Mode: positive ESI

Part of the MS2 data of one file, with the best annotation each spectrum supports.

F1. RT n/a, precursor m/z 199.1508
131.086;285 [C10H11+ loss of C5H8], 143.086;583 [C11H11+ loss of C4H8], 145.101;289 [C11H13+ loss of C4H6], 155.085;309, 157.101;412 [C12H13+ loss of C3H6], 159.117;527 [C12H15+ loss of C3H4], 169.102;383 [C13H13+ loss of C2H6], 173.133;791 [C13H17+ loss of C2H2], 183.117;344 [C14H15+ loss of CH4], 199.149;1000 [precursor]
Composition C15H19+; not identified further.

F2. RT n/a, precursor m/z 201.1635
95.086;995 [C7H11+], 109.101;917 [C8H13+ loss of C7H8], 121.102;988 [C9H13+ loss of C6H8], 123.118;604 [C9H15+ loss of C6H6], 133.102;1000 [C10H13+ loss of C5H8], 145.102;907 [C11H13+ loss of C4H8], 147.117;624 [C11H15+ loss of C4H6], 157.102;711 [C12H13+ loss of C3H8], 159.117;801 [C12H15+ loss of C3H6], 171.116;717
Composition C15H21+; not identified further.

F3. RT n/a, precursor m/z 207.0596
109.011;68 [C6H5S+ loss of C4H6N2O], 121.065;26, 137.060;31, 150.038;199 [C8H8NS+ loss of C2H3NO], 151.041;22, 178.033;1000 [C9H8NOS+ loss of CH3N], 179.036;111, 191.040;27, 207.059;29 [precursor]
Best ion formula, uncertain: C10H11N2OS+.

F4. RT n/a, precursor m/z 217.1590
83.049;439 [C5H7O+], 93.070;508 [C7H9+], 107.086;411 [C8H11+], 119.086;1000 [C9H11+ loss of C6H10O], 131.086;797 [C10H11+ loss of C5H10O], 133.101;411 [C10H13+ loss of C5H8O], 145.101;903 [C11H13+ loss of C4H8O], 157.101;587 [C12H13+ loss of C3H8O], 159.117;393 [C12H15+ loss of C3H6O], 171.117;745 [C13H15+ loss of C2H6O]
Composition C15H21O+; not identified further.

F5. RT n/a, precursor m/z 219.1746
93.070;735 [C7H9+], 95.086;930 [C7H11+], 121.102;1000 [C9H13+ loss of C6H10O], 135.117;607 [C10H15+ loss of C5H8O], 143.086;842, 161.133;542 [C12H17+ loss of C3H6O], 173.098;390, 185.131;505, 187.148;400 [C14H19+ loss of CH4O], 201.128;417
Composition C15H23O+; not identified further.
Candidates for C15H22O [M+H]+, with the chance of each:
- Turmerone, CC(C)=CC(=O)CC(C)C1=CCC(C)=CC1: 0.36
- CC=C(C)C=CC1C(C)=CC(=O)CC1(C)C: 0.06
- CC(C=O)=C1CCC2=CCCC(C)C2(C)C1: 0.04
- 5,10,11-trimethyltetracyclo[5.3.1.11,4.05,11]dodecan-8-one, CC1CC(=O)C2CC3(C)C4CCC1(C4)C23C: 0.03
- other: 0.51

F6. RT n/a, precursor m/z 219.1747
107.086;536 [C8H11+], 119.086;641 [C9H11+], 133.102;526 [C10H13+ loss of C5H10O], 147.081;1000 [C10H11O+ loss of C5H12], 159.081;577, 161.096;808 [C11H13O+ loss of C4H10], 171.081;660, 173.096;554, 185.097;766, 211.112;644
Composition C15H23O+; not identified further.
Candidates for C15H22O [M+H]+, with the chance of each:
- CC1CC(=O)C=C2CC3C(CC21C)C3(C)C: 0.06
- 4,7,9,9-tetramethyltricyclo[6.3.0.01,5]undec-4-en-3-one, CC1=C2CC(C)C3C(C)(C)CCC23CC1=O: 0.05
- Cyclocolorenone, CC1=C2C(CC1=O)C(C)CCC1C2C1(C)C: 0.04
- other: 0.85

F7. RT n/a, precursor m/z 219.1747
93.071;662 [C7H9+], 95.087;879 [C7H11+], 121.102;1000 [C9H13+ loss of C6H10O], 123.081;427 [C8H11O+ loss of C7H12], 123.118;458 [C9H15+ loss of C6H8O], 133.102;763 [C10H13+ loss of C5H10O], 149.133;403 [C11H17+ loss of C4H6O], 157.102;736 [C12H13+ loss of C3H10O], 159.118;669 [C12H15+ loss of C3H8O], 185.131;392
Composition C15H23O+; not identified further.

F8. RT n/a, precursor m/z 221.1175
121.065;393 [C8H9O+], 135.081;397 [C9H11O+ loss of C4H6O2], 147.081;1000 [C10H11O+ loss of C3H6O2], 159.081;539 [C11H11O+ loss of C2H6O2], 161.097;341 [C11H13O+ loss of C2H4O2], 171.081;770 [C12H11O+ loss of CH6O2], 173.096;464 [C12H13O+ loss of CH4O2], 197.097;424, 209.096;401, 213.128;329
Composition C13H17O3+; not identified further.
Candidates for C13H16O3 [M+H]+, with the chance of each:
- C1=CCC2(CC1)COC(c1ccco1)OC2: 0.06
- COC12OCC3C=CCC(C)(C=CC1=O)C32: 0.04
- Precocene II, COc1cc2c(cc1OC)OC(C)(C)C=C2: 0.03
- other: 0.87

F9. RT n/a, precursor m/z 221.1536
93.071;558 [C7H9+], 105.070;717 [C8H9+], 107.086;817 [C8H11+], 119.086;1000 [C9H11+], 121.101;689 [C9H13+], 133.102;916 [C10H13+ loss of C4H8O2], 145.101;782 [C11H13+ loss of C3H8O2], 147.118;563 [C11H15+ loss of C3H6O2], 159.117;614 [C12H15+ loss of C2H6O2], 171.117;573 [C13H15+ loss of CH6O2]
Composition C14H21O2+; not identified further.

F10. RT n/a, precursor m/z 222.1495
91.055;60 [C7H7+ benzyl/tropylium], 93.071;37 [C7H9+], 103.055;42 [C8H7+], 120.082;53 [C8H10N+], 121.065;167 [C8H9O+], 130.066;110, 133.054;131, 148.076;1000 [C9H10NO+ loss of C4H10O], 166.087;145 [C9H12NO2+ loss of C4H8], 222.149;165 [precursor]
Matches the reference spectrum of Salbutamol. Formula C13H21NO3, ion [M+H-H2O]+, structure CC(C)(C)NCC(O)c1ccc(O)c(CO)c1. Compound class: Benzenoids > Benzene and substituted derivatives.

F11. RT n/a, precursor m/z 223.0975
97.065;1000 [C6H9O+], 105.071;96 [C8H9+], 107.086;89 [C8H11+], 109.065;924 [C7H9O+], 119.086;93 [C9H11+], 123.081;114 [C8H11O+], 133.102;94 [C10H13+ loss of C2H2O4], 145.101;116 [C11H13+ loss of CH2O4], 149.024;233 [C8H5O3+ loss of C4H10O], 159.117;93
C12H15O4+; most likely C12H14O4 as [M+H]+. No structure assigned.
Candidates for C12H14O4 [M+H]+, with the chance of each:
- Diethyl phthalate, CCOC(=O)c1ccccc1C(=O)OCC: 0.46
- Monobutyl phthalate, CCCCOC(=O)c1ccccc1C(=O)O: 0.08
- other: 0.46

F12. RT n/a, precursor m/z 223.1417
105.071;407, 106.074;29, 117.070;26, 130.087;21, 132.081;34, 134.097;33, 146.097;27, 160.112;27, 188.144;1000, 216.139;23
Not annotated.

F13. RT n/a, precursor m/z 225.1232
74.061;174 [C3H8NO+], 95.061;548 [C5H7N2+], 99.067;178, 116.108;211 [C6H14NO+], 117.049;402, 145.066;1000 [C10H9O+ loss of CH8N2O2], 159.071;503, 190.087;471 [C11H12NO2+ loss of H2O + NH3], 208.097;156 [C11H14NO3+ loss of NH3], 225.124;199 [precursor]
Composition C11H17N2O3+; not identified further.

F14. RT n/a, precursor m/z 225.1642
100.112;241, 128.062;219 [C10H8+•], 143.086;512 [C11H11+ loss of C6H10], 145.101;216 [C11H13+ loss of C6H8], 157.102;276 [C12H13+ loss of C5H8], 159.117;248 [C12H15+ loss of C5H6], 169.102;294 [C13H13+ loss of C4H8], 173.133;457 [C13H17+ loss of C4H4], 199.148;1000 [C15H19+ loss of C2H2], 225.164;613 [precursor]
Composition C17H21+; not identified further.

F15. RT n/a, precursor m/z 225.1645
143.086;583 [C11H11+ loss of C6H10], 157.101;412 [C12H13+ loss of C5H8], 159.117;548 [C12H15+ loss of C5H6], 169.102;383 [C13H13+ loss of C4H8], 173.133;791 [C13H17+ loss of C4H4], 183.117;344 [C14H15+ loss of C3H6], 199.149;1000 [C15H19+ loss of C2H2], 207.117;314, 215.180;400, 225.164;968 [precursor]
Composition C17H21+; not identified further.

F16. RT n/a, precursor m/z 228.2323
81.070;410 [C6H9+], 83.086;442 [C6H11+], 93.071;230, 95.086;541 [C7H11+], 100.113;1000 [C6H14N+], 107.087;438 [C8H11+], 109.102;490 [C8H13+], 121.102;375 [C9H13+], 147.117;220, 185.132;134
Composition C14H30NO+; not identified further.

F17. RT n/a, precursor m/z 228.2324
81.070;723 [C6H9+], 95.086;1000 [C7H11+], 105.071;722, 109.102;741 [C8H13+], 123.116;318 [C9H15+], 147.118;470, 161.130;241, 171.118;385, 175.147;148
Composition C14H30NO+; not identified further.

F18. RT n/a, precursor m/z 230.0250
123.995;11 [C6H3ClN+], 151.020;15 [C8H6ClN+•], 159.972;14 [C6H4Cl2N+ loss of C3H6N2], 161.971;7, 171.972;9 [C7H4Cl2N+ loss of C2H6N2], 186.983;12 [C7H5Cl2N2+ loss of C2H5N], 194.048;13 [C9H9ClN3+ loss of HCl], 212.998;24 [C9H7Cl2N2+ loss of NH3], 214.996;15, 230.025;1000 [precursor]
[M+H]+ of C9H9Cl2N3: clonidine, Clc1cccc(Cl)c1N=C1NCCN1. Class: Benzene and substituted derivatives.
Candidates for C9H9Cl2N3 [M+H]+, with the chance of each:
- clonidine, Clc1cccc(Cl)c1N=C1NCCN1: 0.94
- other: 0.06

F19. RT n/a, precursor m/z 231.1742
95.086;707 [C7H11+], 105.071;795 [C8H9+], 107.086;860 [C8H11+], 119.086;919 [C9H11+], 121.102;870 [C9H13+], 133.102;1000 [C10H13+ loss of C6H10O], 143.086;734 [C11H11+ loss of C5H12O], 145.102;896 [C11H13+ loss of C5H10O], 147.117;688 [C11H15+ loss of C5H8O], 157.101;662 [C12H13+ loss of C4H10O]
Composition C16H23O+; not identified further.

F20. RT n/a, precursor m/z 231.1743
105.070;271 [C8H9+], 109.065;1000 [C7H9O+], 119.086;375 [C9H11+], 131.086;289 [C10H11+], 135.081;220 [C9H11O+ loss of C7H12], 143.086;280 [C11H11+ loss of C5H12O], 145.102;342 [C11H13+ loss of C5H10O], 157.101;227 [C12H13+ loss of C4H10O], 171.117;277 [C13H15+ loss of C3H8O], 231.175;294 [precursor]
C16H23O+; most likely C16H22O as [M+H]+. No structure assigned.

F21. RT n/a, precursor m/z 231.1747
105.071;575 [C8H9+], 107.087;495 [C8H11+], 119.087;666 [C9H11+], 121.102;455 [C9H13+], 131.086;429 [C10H11+], 133.103;616, 145.102;545 [C11H13+ loss of C5H10O], 147.117;432 [C11H15+ loss of C5H8O], 161.097;898 [C11H13O+ loss of C5H10], 231.175;1000 [precursor]
Composition C16H23O+; not identified further.

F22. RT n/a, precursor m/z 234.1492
91.055;179 [C7H7+], 102.055;73 [C4H8NO2+], 105.071;570 [C8H9+], 117.071;354 [C9H9+], 130.087;394 [C6H12NO2+], 134.097;182 [C9H12N+], 146.097;46 [C10H12N+ loss of C4H8O2], 160.113;373 [C11H14N+ loss of C3H6O2], 189.147;147, 234.150;1000 [precursor]
Composition C14H20NO2+; not identified further.

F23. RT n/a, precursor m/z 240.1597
91.055;294 [C7H7+], 105.071;158, 107.050;455 [C7H7O+], 115.055;164 [C9H7+], 117.070;928 [C9H9+], 119.086;205 [C9H11+], 131.086;208 [C10H11+], 159.117;1000 [C12H15+ loss of CH7NO3], 163.076;659 [C10H11O2+ loss of C3H11NO], 205.122;257 [C13H17O2+ loss of H2O + NH3]
Level 3: C13H18O3 | [M+NH4]+ | 2-Hydroxyibuprofen or isomer | c1cc(CC(C)(C)O)ccc1C(C)C(=O)O. Belongs to Phenylpropanoids and polyketides / Phenylpropanoic acids.

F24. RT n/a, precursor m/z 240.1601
91.055;62 [C7H7+ benzyl/tropylium], 103.055;42 [C8H7+], 120.081;55 [C8H10N+], 121.065;173 [C8H9O+], 130.066;105 [C9H8N+], 133.054;132, 148.076;1000, 166.087;136 [C9H12NO2+ loss of C4H10O], 222.149;171 [C13H20NO2+ loss of H2O], 240.160;51 [precursor]
Salbutamol, C13H21NO3, [M+H]+, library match (level 2). SMILES CC(C)(C)NCC(O)c1ccc(O)c(CO)c1. (Benzenoids > Benzene and substituted derivatives)

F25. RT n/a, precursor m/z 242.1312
98.984;64, 115.055;258 [C9H7+], 116.062;275 [C9H8+•], 132.082;76 [C9H10N+], 143.086;62, 168.058;1000 [C9H11ClN+ loss of C4H10O], 169.062;98, 170.055;310, 186.068;231 [C9H13ClNO+ (*NC(C)C(O)c1cccc(Cl)c1)], 242.131;240 [precursor]
[M+H]+ of C13H20ClNO: threo-Dihydrobupropion, CC(NC(C)(C)C)C(O)c1cccc(Cl)c1. Class: Benzene and substituted derivatives.
Candidates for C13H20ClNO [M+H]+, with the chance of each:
- threo-Dihydrobupropion, CC(NC(C)(C)C)C(O)c1cccc(Cl)c1: 0.91
- other: 0.09

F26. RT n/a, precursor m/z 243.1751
100.112;241, 128.062;219 [C10H8+•], 143.086;512 [C11H11+], 157.102;276 [C12H13+ loss of C5H10O], 159.117;248 [C12H15+ loss of C5H8O], 169.102;294 [C13H13+ loss of C4H10O], 173.133;457 [C13H17+ loss of C4H6O], 199.148;1000 [C15H19+ loss of C2H4O], 225.164;613 [C17H21+ loss of H2O], 243.175;256 [precursor]
Composition C17H23O+; not identified further.

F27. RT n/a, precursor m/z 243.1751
143.086;583 [C11H11+], 157.101;412 [C12H13+ loss of C5H10O], 159.117;548 [C12H15+ loss of C5H8O], 169.102;383 [C13H13+ loss of C4H10O], 173.133;791 [C13H17+ loss of C4H6O], 183.117;344 [C14H15+ loss of C3H8O], 199.149;1000 [C15H19+ loss of C2H4O], 215.180;400 [C16H23+ loss of CO], 225.164;968 [C17H21+ loss of H2O], 239.179;356
Composition C17H23O+; not identified further.

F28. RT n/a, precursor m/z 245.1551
81.070;605 [C6H9+], 91.055;681 [C7H7+], 95.086;1000 [C7H11+], 107.087;825 [C8H11+], 109.101;817 [C8H13+], 119.086;790 [C9H11+], 121.101;800 [C9H13+], 133.102;691 [C10H13+], 147.117;561 [C11H15+ loss of C5H6O2], 159.117;594 [C12H15+ loss of C4H6O2]
Composition C16H21O2+; not identified further.

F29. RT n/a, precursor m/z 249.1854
105.071;575 [C8H9+], 119.087;666 [C9H11+], 121.102;455 [C9H13+], 131.086;429 [C10H11+], 133.103;616, 145.102;545 [C11H13+], 147.117;432 [C11H15+], 161.097;898 [C11H13O+ loss of C5H12O], 231.175;1000 [C16H23O+ loss of H2O], 249.185;825 [precursor]
C16H25O2+; most likely C16H24O2 as [M+H]+. No structure assigned.

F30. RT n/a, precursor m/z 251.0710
121.029;219 [C7H5O2+], 129.070;43, 147.081;137, 155.086;91, 163.040;1000 [C9H7O3+ loss of C7H4], 164.043;99, 173.024;206, 183.081;80, 223.076;42 [C15H11O2+ loss of CO], 251.071;701 [precursor]
Composition C16H11O3+; not identified further.

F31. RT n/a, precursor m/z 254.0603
92.050;1000 [C6H6N+], 96.077;94, 99.056;148 [C4H7N2O+], 108.045;743 [C6H6NO+], 147.079;278 [C8H9N3+•], 156.012;767 [C6H6NO2S+ loss of C4H6N2O], 157.015;90, 160.087;182 [C9H10N3+ loss of CH2O3S], 188.082;126 [C10H10N3O+ loss of H2O2S], 254.060;862 [precursor]
C10H12N3O3S+; most likely C10H11N3O3S as [M+H]+. No structure assigned. Class: Benzene and substituted derivatives.

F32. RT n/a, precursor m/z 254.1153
104.050;56 [C7H6N+], 116.050;15 [C8H6N+], 141.045;20 [C9H5N2+], 143.061;24 [C9H7N2+], 168.056;40 [C10H6N3+ loss of C2H6N4], 195.067;45 [C11H7N4+ loss of CH5N3], 210.078;20 [C11H8N5+ loss of CH4N2], 212.094;18 [C11H10N5+ loss of CH2N2], 237.089;244 [C12H9N6+ loss of NH3], 254.116;1000 [precursor]
[M+H]+ of Triamterene (C12H11N7); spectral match. Nc1nc(N)c2nc(-c3ccccc3)c(N)nc2n1 Regioisomers cannot be ruled out by MS2. (Pteridines and derivatives)

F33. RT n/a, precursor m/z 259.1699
117.070;107 [C9H9+], 157.102;380 [C12H13+], 167.087;47, 185.099;73, 198.138;68, 211.113;228 [C15H15O+ loss of C2H8O], 213.163;175 [C16H21+ loss of CH2O2], 226.136;409 [C16H18O+•], 241.159;955 [C17H21O+ loss of H2O], 259.169;1000 [precursor]
Composition C17H23O2+; not identified further.

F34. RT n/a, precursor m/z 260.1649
98.097;56 [C6H12N+], 105.071;476 [C8H9+], 116.108;163 [C6H14NO+], 129.070;49 [C10H9+], 153.070;44, 155.086;108 [C12H11+], 157.065;81 [C11H9O+], 183.081;147 [C13H11O+ loss of C3H11NO], 188.144;1000 [C13H18N+ loss of C3H4O2], 260.165;811 [precursor]
C16H22NO2+; most likely C16H21NO2 as [M+H]+. No structure assigned.

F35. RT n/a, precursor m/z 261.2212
81.071;800 [C6H9+], 95.086;1000 [C7H11+], 105.071;599 [C8H9+], 107.086;691 [C8H11+], 109.102;824 [C8H13+], 115.087;873, 119.086;748 [C9H11+], 121.102;645 [C9H13+], 133.101;655 [C10H13+], 135.117;670 [C10H15+]
Composition C18H29O+; not identified further.

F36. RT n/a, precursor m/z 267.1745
143.086;583 [C11H11+], 157.101;412 [C12H13+], 159.117;548 [C12H15+], 169.102;383 [C13H13+ loss of C6H10O], 173.133;791 [C13H17+ loss of C6H6O], 199.149;1000 [C15H19+ loss of C4H4O], 215.180;400, 225.164;968 [C17H21+ loss of C2H2O], 249.164;849 [C19H21+ loss of H2O], 267.175;856 [precursor]
Composition C19H23O+; not identified further.
Candidates, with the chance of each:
- C=C1C=CC2=CC(C)CCC2C1CCC1CC=CC(=O)O1 as [M+H-H2O]+: 0.14
- Cc1ccc2c(c1CCC1CC(O)CC(=O)O1)CCC(C)C2 as [M+H-2H2O]+: 0.05
- other: 0.81

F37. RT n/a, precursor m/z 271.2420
95.087;542, 105.071;602, 107.087;678 [C8H11+], 109.102;539 [C8H13+], 119.086;911 [C9H11+], 121.102;703 [C9H13+], 133.102;500 [C10H13+], 145.102;566 [C11H13+], 159.117;486 [C12H15+], 161.133;1000 [C12H17+]
Composition C20H31+; not identified further.
Candidates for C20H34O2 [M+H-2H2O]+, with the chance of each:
- mestanolone m, CC12CCC(O)CC1CCC1C2CCC2(C)C1CCC2(C)O: 0.14
- other: 0.86

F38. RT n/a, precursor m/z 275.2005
105.071;1000 [C8H9+], 117.071;357 [C9H9+], 135.117;593 [C10H15+], 147.117;739 [C11H15+], 159.117;818 [C12H15+], 163.111;387, 173.132;607, 183.114;426, 187.114;376, 195.113;385
Composition C18H27O2+; not identified further.
Candidates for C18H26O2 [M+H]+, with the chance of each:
- Cinmethylin, Cc1ccccc1COC1CC2(C(C)C)CCC1(C)O2: 0.11
- other: 0.89
